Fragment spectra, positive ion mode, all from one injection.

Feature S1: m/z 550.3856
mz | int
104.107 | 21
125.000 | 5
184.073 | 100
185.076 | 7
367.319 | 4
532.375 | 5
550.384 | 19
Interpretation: lysophosphatidylcholine; LPC 20:1; C28H56NO7P; [M+H]+. Double-bond position and branching are not determined. Retention time: 7.1 min.

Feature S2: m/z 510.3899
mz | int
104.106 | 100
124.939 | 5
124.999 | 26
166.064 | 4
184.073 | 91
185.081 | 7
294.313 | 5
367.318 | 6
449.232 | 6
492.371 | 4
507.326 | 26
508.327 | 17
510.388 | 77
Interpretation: Tentative: LPC O-18:0 (C26H56NO6P, [M+H]+). Retention time: 7.1 min.

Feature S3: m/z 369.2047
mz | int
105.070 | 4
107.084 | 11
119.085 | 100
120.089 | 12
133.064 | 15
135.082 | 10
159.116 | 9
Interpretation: Ion formula C23H29O4+; adduct and structure open. (p = 0.99). Retention time: 7.3 min.
Candidates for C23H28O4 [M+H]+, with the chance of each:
Cc1ccc(C2OCC3(CO2)COC(c2ccc(C)cc2C)OC3)c(C)c1: 0.06
Cc1cc(C)cc(C2OCC3(CO2)COC(c2cc(C)cc(C)c2)OC3)c1: 0.05
Cc1ccc(C2OCC3(CO2)COC(c2ccc(C)c(C)c2)OC3)cc1C (in silico): 0.05
Cc1ccc(C)c(C2OCC3(CO2)COC(c2cc(C)ccc2C)OC3)c1: 0.04
Cc1cccc(C)c1C1OCC2(CO1)COC(c1c(C)cccc1C)OC2: 0.03
not listed: 0.77

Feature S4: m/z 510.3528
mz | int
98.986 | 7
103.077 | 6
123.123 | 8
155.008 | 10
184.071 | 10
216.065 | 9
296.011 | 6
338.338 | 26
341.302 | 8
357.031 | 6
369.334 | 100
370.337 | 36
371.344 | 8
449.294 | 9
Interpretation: Ion formula C25H53NO7P+; adduct and structure open. (p = 0.99). Retention time: 7.6 min.

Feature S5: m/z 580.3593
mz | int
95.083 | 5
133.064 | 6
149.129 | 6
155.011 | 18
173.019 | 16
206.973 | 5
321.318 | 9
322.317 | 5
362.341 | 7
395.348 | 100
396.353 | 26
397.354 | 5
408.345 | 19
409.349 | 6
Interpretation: C28H55NO9P+; most likely C28H54NO9P as [M+H]+. No structure assigned. (p = 0.94). Retention time: 7.7 min.

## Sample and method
Sample origin: Homo sapiens
Mass spectrometer: maXis
Sample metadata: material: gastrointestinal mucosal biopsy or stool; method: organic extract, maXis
Title: Human dataset
Accession: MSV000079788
